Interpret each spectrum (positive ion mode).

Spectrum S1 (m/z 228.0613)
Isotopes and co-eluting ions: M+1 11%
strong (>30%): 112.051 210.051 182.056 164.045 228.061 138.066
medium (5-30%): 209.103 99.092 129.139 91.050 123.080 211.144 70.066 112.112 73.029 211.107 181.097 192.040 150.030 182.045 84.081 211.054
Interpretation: C8H10N3O5+; most likely C8H9N3O5 as [M+H]+. No structure assigned. Class: Carboxylic acids and derivatives. Confidence 0.99. RT = 663 s Collision energy 30.
Ranked candidates for C8H9N3O5 [M+H]+: 2-[(2-oxo-1H-pyrimidin-6-yl)amino]butanedioic acid, O=C(O)CC(Nc1ccnc(=O)[nH]1)C(=O)O: 29%; 2-[(2-oxo-1H-pyrazin-3-yl)amino]butanedioic acid, O=C(O)CC(Nc1ncc[nH]c1=O)C(=O)O: 7%; other: 64%
Peak assignments: 70.066 C4H8N+; 73.029 C3H5O2+; 84.081 C5H10N+; 91.050 C2H7N2O2+; 112.051 C4H6N3O+; 138.066 C6H8N3O+ (C2H2O4 lost); 150.030 C6H4N3O2+ (C2H6O3 lost); 164.045 C7H6N3O2+ (CH2O2 + H2O lost); 182.056 C7H8N3O3+ (CH2O2 lost); 192.040 C8H6N3O3+ (2 H2O lost); 210.051 C8H8N3O4+ (H2O lost); 228.061 C8H10N3O5+ precursor

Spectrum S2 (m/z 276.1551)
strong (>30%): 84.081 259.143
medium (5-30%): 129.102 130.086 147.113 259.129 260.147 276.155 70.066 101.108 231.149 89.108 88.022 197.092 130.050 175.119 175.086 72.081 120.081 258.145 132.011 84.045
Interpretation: C11H22N3O5+; most likely C11H21N3O5 as [M+H]+. No structure assigned. Class: Carboxylic acids and derivatives. Confidence 0.91. RT = 663 s Collision energy 30.
Ranked candidates for C11H21N3O5 [M+H]+: gamma-Glutamyllysine, NCCCCC(NC(=O)CCC(N)C(=O)O)C(=O)O: 18%; lysylglutamic acid, NCCCCC(N)C(=O)NC(CCC(=O)O)C(=O)O: 10%; other: 72%
Peak assignments: 70.066 C4H8N+; 72.081 C4H10N+; 84.045 C4H6NO+; 84.081 C5H10N+; 89.108 C4H13N2+; 101.108 C5H13N2+; 120.081 C8H10N+; 129.102 C6H13N2O+; 130.050 C5H8NO3+; 130.086 C6H12NO2+; 147.113 C6H15N2O2+; 175.086 C10H11N2O+; 197.092 C9H13N2O3+ (C2H9NO2 lost); 258.145 C11H20N3O4+ (H2O lost); 259.129 C11H19N2O5+ (NH3 lost); 276.155 C11H22N3O5+ precursor

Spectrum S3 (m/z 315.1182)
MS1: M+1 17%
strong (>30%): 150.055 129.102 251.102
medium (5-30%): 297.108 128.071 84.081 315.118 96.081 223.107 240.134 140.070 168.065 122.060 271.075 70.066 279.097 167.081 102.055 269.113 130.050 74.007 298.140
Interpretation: C13H19N2O7+; most likely C13H18N2O7 as [M+H]+. No structure assigned. Confidence 0.95. RT = 665 s Collision energy 30.
Peak assignments: 70.066 C4H8N+; 84.081 C5H10N+; 96.081 C6H10N+; 102.055 C4H8NO2+; 122.060 C7H8NO+; 128.071 C6H10NO2+; 129.102 C6H13N2O+; 130.050 C5H8NO3+; 140.070 C7H10NO2+; 150.055 C8H8NO2+; 167.081 C8H11N2O2+; 168.065 C8H10NO3+; 223.107 C11H15N2O3+ (C2H4O4 lost); 251.102 C12H15N2O4+ (CH2O2 + H2O lost); 269.113 C12H17N2O5+ (CH2O2 lost); 279.097 C13H15N2O5+ (2 H2O lost); 297.108 C13H17N2O6+ (H2O lost); 315.118 C13H19N2O7+ precursor

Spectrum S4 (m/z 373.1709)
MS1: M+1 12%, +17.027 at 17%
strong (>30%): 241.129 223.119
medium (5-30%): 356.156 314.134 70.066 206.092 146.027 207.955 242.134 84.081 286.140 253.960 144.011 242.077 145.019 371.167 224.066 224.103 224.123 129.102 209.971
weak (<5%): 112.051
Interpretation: C15H25N4O7+; most likely C15H24N4O7 as [M+H]+. No structure assigned. Confidence 0.95. RT = 667 s Collision energy 30.
Peak assignments: 70.066 C4H8N+; 84.081 C5H10N+; 112.051 C4H6N3O+; 129.102 C6H13N2O+; 206.092 C10H12N3O2+; 224.066 C9H10N3O4+; 224.103 C10H14N3O3+; 241.129 C10H17N4O3+; 242.077 C9H12N3O5+; 286.140 C12H20N3O5+ (C3H5NO2 lost); 314.134 C13H20N3O6+ (C2H5NO lost)

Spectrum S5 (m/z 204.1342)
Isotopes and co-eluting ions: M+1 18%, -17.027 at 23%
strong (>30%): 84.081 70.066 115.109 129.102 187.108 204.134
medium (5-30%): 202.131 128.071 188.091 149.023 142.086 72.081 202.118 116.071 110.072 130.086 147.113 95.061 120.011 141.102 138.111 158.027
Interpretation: C8H18N3O3+; most likely C8H17N3O3 as [M+H]+. No structure assigned. Class: Carboxylic acids and derivatives. Confidence 0.94. RT = 669 s Collision energy 30.
Peak assignments: 70.066 C4H8N+; 72.081 C4H10N+; 84.081 C5H10N+; 95.061 C5H7N2+; 110.072 C5H8N3+ (C3H10O3 lost); 116.071 C5H10NO2+ (C3H8N2O lost); 128.071 C6H10NO2+ (C2H8N2O lost); 129.102 C6H13N2O+ (C2H5NO2 lost); 130.086 C6H12NO2+ (C2H6N2O lost); 141.102 C7H13N2O+ (CH5NO2 lost); 142.086 C7H12NO2+ (CH6N2O lost); 147.113 C6H15N2O2+ (C2H3NO lost); 187.108 C8H15N2O3+ (NH3 lost); 204.134 C8H18N3O3+ precursor

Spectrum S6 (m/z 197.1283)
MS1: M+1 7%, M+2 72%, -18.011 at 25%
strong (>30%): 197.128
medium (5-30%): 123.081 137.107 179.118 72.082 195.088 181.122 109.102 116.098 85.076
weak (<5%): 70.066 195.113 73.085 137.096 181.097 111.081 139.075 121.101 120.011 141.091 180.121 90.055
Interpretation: Ion formula C10H17N2O2+; adduct and structure open. Confidence 1.00. RT = 670 s Collision energy 30.
Peak assignments: 70.066 C4H8N+; 72.082 C4H10N+; 85.076 C4H9N2+; 90.055 C3H8NO2+; 109.102 C8H13+ (C2H4N2O2 lost); 111.081 C7H11O+ (C3H6N2O lost); 121.101 C9H13+ (CH4N2O2 lost); 123.081 C8H11O+ (C2H6N2O lost); 137.096 C9H13O+ (CH4N2O lost); 137.107 C8H13N2+ (C2H4O2 lost); 139.075 C8H11O2+ (C2H6N2 lost); 141.091 C8H13O2+ (C2H4N2 lost); 179.118 C10H15N2O+ (H2O lost); 181.097 C9H13N2O2+ (CH4 lost); 197.128 C10H17N2O2+ precursor

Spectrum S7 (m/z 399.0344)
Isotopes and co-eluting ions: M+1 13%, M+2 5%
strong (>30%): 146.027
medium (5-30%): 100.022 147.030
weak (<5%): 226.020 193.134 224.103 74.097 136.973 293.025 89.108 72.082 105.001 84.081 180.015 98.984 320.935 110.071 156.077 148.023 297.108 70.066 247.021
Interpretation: No annotation. RT = 674 s Collision energy 30.

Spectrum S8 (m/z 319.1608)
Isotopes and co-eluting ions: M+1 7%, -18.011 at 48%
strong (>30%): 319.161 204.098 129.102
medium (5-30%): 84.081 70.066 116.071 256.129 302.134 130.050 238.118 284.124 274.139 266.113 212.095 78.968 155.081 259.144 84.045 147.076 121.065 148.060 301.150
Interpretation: C12H23N4O6+; most likely C12H22N4O6 as [M+H]+. No structure assigned. Class: Carboxylic acids and derivatives. Confidence 0.91. RT = 676 s Collision energy 30.
Peak assignments: 70.066 C4H8N+; 84.045 C4H6NO+; 84.081 C5H10N+; 116.071 C5H10NO2+; 121.065 C8H9O+; 129.102 C6H13N2O+; 130.050 C5H8NO3+; 147.076 C5H11N2O3+; 148.060 C5H10NO4+; 155.081 C7H11N2O2+; 204.098 C7H14N3O4+; 238.118 C11H16N3O3+ (CH7NO3 lost); 256.129 C11H18N3O4+ (CH5NO2 lost); 266.113 C12H16N3O4+ (2 H2O + NH3 lost); 274.139 C11H20N3O5+ (CH3NO lost); 284.124 C12H18N3O5+ (H2O + NH3 lost); 301.150 C12H21N4O5+ (H2O lost); 302.134 C12H20N3O6+ (NH3 lost); 319.161 C12H23N4O6+ precursor

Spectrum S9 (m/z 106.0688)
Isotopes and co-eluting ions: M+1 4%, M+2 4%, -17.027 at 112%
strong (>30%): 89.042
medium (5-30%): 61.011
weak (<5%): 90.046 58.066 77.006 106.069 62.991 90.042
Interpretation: Ion formula C4H12NS+; adduct and structure open. Class: Thioethers. Confidence 1.00. RT = 680 s Collision energy 30.
Peak assignments: 61.011 C2H5S+ (C2H7N lost); 89.042 C4H9S+ (NH3 lost); 106.069 C4H12NS+ precursor

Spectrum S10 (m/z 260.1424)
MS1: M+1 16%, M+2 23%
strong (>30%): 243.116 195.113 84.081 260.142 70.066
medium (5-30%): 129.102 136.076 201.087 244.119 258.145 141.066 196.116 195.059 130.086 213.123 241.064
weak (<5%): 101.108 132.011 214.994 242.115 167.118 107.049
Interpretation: Level 4: C11H21N3O2S | [M+H]+. RT = 681 s Collision energy 30.
Peak assignments: 70.066 C4H8N+; 84.081 C5H10N+; 101.108 C5H13N2+; 107.049 C7H7O+; 129.102 C6H13N2O+; 130.086 C6H12NO2+; 132.011 C4H6NO2S+; 136.076 C8H10NO+; 141.066 C6H9N2O2+; 167.118 C9H15N2O+ (C2H7NOS lost); 195.113 C10H15N2O2+ (CH7NS lost); 243.116 C11H19N2O2S+ (NH3 lost); 260.142 C11H22N3O2S+ precursor

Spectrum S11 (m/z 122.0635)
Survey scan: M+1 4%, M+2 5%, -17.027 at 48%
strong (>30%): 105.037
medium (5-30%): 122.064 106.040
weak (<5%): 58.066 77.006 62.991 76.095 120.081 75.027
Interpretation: Ion formula C4H12NOS+; adduct and structure open. Confidence 1.00. RT = 684 s Collision energy 30.
Peak assignments: 58.066 C3H8N+ (CH4OS lost); 105.037 C4H9OS+ (NH3 lost); 122.064 C4H12NOS+ precursor

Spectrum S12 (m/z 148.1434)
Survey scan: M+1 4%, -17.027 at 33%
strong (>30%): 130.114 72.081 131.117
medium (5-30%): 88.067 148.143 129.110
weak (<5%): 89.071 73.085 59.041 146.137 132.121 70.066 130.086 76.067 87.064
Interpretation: Unassigned. RT = 685 s Collision energy 30.

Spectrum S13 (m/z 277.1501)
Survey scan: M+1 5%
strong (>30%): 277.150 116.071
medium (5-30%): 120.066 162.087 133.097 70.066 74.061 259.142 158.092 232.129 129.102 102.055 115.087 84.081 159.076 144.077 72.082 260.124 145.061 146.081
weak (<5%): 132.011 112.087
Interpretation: C10H21N4O5+; most likely C10H20N4O5 as [M+H]+. No structure assigned. Class: Carboxylic acids and derivatives. Confidence 0.98. RT = 688 s Collision energy 30.
Ranked candidates for C10H20N4O5 [M+H]+: CC(O)C(NC(N)=NCCCC(N)C(=O)O)C(=O)O (in silico): 21%; other: 79%
Peak assignments: 70.066 C4H8N+; 72.082 C4H10N+; 74.061 C3H8NO+; 84.081 C5H10N+; 102.055 C4H8NO2+; 112.087 C5H10N3+; 115.087 C5H11N2O+; 116.071 C5H10NO2+; 120.066 C4H10NO3+; 129.102 C6H13N2O+; 133.097 C5H13N2O2+; 144.077 C5H10N3O2+; 145.061 C5H9N2O3+; 146.081 C6H12NO3+; 158.092 C6H12N3O2+; 159.076 C6H11N2O3+; 162.087 C5H12N3O3+; 232.129 C9H18N3O4+ (CH3NO lost); 260.124 C10H18N3O5+ (NH3 lost); 277.150 C10H21N4O5+ precursor

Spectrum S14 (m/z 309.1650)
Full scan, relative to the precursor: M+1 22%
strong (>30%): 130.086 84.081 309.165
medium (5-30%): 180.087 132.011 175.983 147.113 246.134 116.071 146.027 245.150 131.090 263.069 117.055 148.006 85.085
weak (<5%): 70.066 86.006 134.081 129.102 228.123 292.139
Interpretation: C12H25N2O7+; most likely C12H24N2O7 as [M+H]+. No structure assigned. Class: Carboxylic acids and derivatives. Confidence 0.98. RT = 690 s Collision energy 30.
Peak assignments: 70.066 C4H8N+; 84.081 C5H10N+; 116.071 C5H10NO2+; 117.055 C5H9O3+; 129.102 C6H13N2O+; 130.086 C6H12NO2+; 134.081 C5H12NO3+; 147.113 C6H15N2O2+; 180.087 C6H14NO5+; 245.150 C11H21N2O4+ (CH2O2 + H2O lost); 246.134 C11H20NO5+ (CH5NO2 lost); 309.165 C12H25N2O7+ precursor

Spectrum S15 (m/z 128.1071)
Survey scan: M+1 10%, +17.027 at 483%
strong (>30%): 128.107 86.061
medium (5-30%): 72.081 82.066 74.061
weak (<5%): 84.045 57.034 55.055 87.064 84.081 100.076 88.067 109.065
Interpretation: Ion formula C7H14NO+; adduct and structure open. Confidence 0.97. RT = 690 s Collision energy 30.
Peak assignments: 55.055 C4H7+ (C3H7NO lost); 57.034 C3H5O+ (C4H9N lost); 72.081 C4H10N+ (C3H4O lost); 74.061 C3H8NO+ (C4H6 lost); 82.066 C5H8N+ (C2H6O lost); 84.045 C4H6NO+ (C3H8 lost); 84.081 C5H10N+ (C2H4O lost); 86.061 C4H8NO+ (C3H6 lost); 100.076 C5H10NO+ (C2H4 lost); 128.107 C7H14NO+ precursor

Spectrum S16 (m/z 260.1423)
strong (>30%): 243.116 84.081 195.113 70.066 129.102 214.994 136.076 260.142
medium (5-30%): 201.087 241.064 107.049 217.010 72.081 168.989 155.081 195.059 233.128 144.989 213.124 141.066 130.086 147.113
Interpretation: Unknown. RT = 692 s Collision energy 30.

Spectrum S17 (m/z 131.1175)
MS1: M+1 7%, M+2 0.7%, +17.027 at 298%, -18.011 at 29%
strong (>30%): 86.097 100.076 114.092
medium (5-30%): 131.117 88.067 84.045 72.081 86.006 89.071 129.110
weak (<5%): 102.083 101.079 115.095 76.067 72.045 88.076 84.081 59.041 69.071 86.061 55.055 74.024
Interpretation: Ion formula C6H15N2O+; adduct and structure open. Confidence 0.98. RT = 692 s Collision energy 30.
Peak assignments: 72.081 C4H10N+ (C2H5NO lost); 86.097 C5H12N+ (CH3NO lost); 100.076 C5H10NO+ (CH5N lost); 114.092 C6H12NO+ (NH3 lost); 131.117 C6H15N2O+ precursor

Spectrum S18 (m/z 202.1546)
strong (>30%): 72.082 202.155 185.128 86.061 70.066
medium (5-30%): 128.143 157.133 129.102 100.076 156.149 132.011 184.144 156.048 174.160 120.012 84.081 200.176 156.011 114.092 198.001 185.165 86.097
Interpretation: Ion formula C9H20N3O2+; adduct and structure open. Confidence 1.00. RT = 694 s Collision energy 30.
Peak assignments: 70.066 C4H8N+; 72.082 C4H10N+; 84.081 C5H10N+; 86.061 C4H8NO+; 86.097 C5H12N+; 100.076 C5H10NO+; 114.092 C6H12NO+ (C3H8N2O lost); 128.143 C8H18N+ (CH2N2O2 lost); 129.102 C6H13N2O+ (C3H7NO lost); 156.149 C8H18N3+ (CH2O2 lost); 157.133 C8H17N2O+ (CH3NO lost); 174.160 C8H20N3O+ (CO lost); 184.144 C9H18N3O+ (H2O lost); 185.128 C9H17N2O2+ (NH3 lost); 202.155 C9H20N3O2+ precursor

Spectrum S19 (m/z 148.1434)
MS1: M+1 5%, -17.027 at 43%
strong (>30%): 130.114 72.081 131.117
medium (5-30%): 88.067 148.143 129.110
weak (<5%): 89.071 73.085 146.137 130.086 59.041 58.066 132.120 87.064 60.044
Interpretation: Unknown. RT = 697 s Collision energy 30.

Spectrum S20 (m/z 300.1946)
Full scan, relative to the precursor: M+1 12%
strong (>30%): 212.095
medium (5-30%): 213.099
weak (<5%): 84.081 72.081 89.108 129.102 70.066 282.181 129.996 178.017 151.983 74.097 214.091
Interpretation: No annotation. RT = 700 s Collision energy 30.

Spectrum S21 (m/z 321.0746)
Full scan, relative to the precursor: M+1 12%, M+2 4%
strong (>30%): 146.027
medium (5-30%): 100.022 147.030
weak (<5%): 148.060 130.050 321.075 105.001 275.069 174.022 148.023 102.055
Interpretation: C11H17N2O7S+; most likely C11H16N2O7S as [M+H]+. No structure assigned. Class: Carboxylic acids and derivatives. Confidence 0.98. RT = 704 s Collision energy 30.
Ranked candidates for C11H16N2O7S [M+H]+: CC1(C(=O)NC(CCC(=O)O)C(=O)O)NC(C(=O)O)CS1 (in silico): 11%; O=C(O)CCC(NC(=O)C1CSCC(C(=O)O)N1)C(=O)O (in silico): 6%; other: 83%
Peak assignments: 100.022 C4H6NS+; 146.027 C5H8NO2S+; 148.060 C5H10NO4+; 321.075 C11H17N2O7S+ precursor

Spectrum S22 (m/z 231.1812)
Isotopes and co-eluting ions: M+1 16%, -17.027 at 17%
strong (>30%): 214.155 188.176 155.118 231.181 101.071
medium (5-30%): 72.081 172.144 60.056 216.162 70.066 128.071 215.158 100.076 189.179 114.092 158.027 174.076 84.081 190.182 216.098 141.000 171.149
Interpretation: C10H23N4O2+; most likely C10H22N4O2 as [M+H]+. No structure assigned. Class: Carboximidic acids and derivatives. Confidence 0.96. RT = 705 s Collision energy 30.
Peak assignments: 70.066 C4H8N+; 72.081 C4H10N+; 84.081 C5H10N+; 100.076 C5H10NO+; 101.071 C4H9N2O+; 114.092 C6H12NO+; 128.071 C6H10NO2+; 155.118 C8H15N2O+ (C2H8N2O lost); 171.149 C9H19N2O+ (CH4N2O lost); 172.144 C8H18N3O+ (C2H5NO lost); 188.176 C9H22N3O+ (HNCO lost); 214.155 C10H20N3O2+ (NH3 lost); 231.181 C10H23N4O2+ precursor

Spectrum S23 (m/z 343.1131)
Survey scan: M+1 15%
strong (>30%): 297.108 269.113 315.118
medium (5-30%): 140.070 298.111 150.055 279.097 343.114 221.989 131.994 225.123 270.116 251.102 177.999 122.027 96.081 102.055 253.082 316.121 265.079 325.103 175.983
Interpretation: Level 4: C14H18N2O8 | [M+H]+. RT = 707 s Collision energy 30.
Peak assignments: 96.081 C6H10N+; 102.055 C4H8NO2+; 131.994 C3H2NO5+; 140.070 C7H10NO2+; 150.055 C8H8NO2+; 175.983 C4H2NO7+; 177.999 C4H4NO7+; 225.123 C11H17N2O3+; 251.102 C12H15N2O4+ (C2H4O4 lost); 253.082 C11H13N2O5+ (C3H6O3 lost); 269.113 C12H17N2O5+ (C2H2O3 lost); 279.097 C13H15N2O5+ (CH2O2 + H2O lost); 297.108 C13H17N2O6+ (CH2O2 lost); 315.118 C13H19N2O7+ (CO lost); 325.103 C14H17N2O7+ (H2O lost); 343.114 C14H19N2O8+ precursor

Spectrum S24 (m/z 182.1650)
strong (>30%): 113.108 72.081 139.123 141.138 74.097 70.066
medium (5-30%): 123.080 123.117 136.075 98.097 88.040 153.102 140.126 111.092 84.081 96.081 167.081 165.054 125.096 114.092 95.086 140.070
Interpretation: Ion formula C10H20N3+; adduct and structure open. Confidence 0.95. RT = 709 s Collision energy 30.
Peak assignments: 70.066 C4H8N+; 72.081 C4H10N+; 74.097 C4H12N+; 84.081 C5H10N+ (C5H10N2 lost); 95.086 C7H11+ (C3H9N3 lost); 96.081 C6H10N+ (C4H10N2 lost); 98.097 C6H12N+ (C4H8N2 lost); 111.092 C6H11N2+ (C4H9N lost); 113.108 C6H13N2+ (C4H7N lost); 123.117 C9H15+ (CH5N3 lost); 139.123 C8H15N2+ (C2H5N lost); 141.138 C8H17N2+ (C2H3N lost)

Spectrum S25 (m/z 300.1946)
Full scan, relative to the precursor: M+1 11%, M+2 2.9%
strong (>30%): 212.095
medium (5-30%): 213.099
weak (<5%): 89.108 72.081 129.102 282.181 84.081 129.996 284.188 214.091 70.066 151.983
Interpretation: Unknown. RT = 711 s Collision energy 30.

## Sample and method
Organism: Mus musculus gut microbiota
Instrument: Thermo Q Exactive Orbitrap
Treatment: 13C-cellulose
Material: culture medium of fecal microbiota
Time: 24 h
Method: HILIC positive mode
Dose: 4 g/L
Sample: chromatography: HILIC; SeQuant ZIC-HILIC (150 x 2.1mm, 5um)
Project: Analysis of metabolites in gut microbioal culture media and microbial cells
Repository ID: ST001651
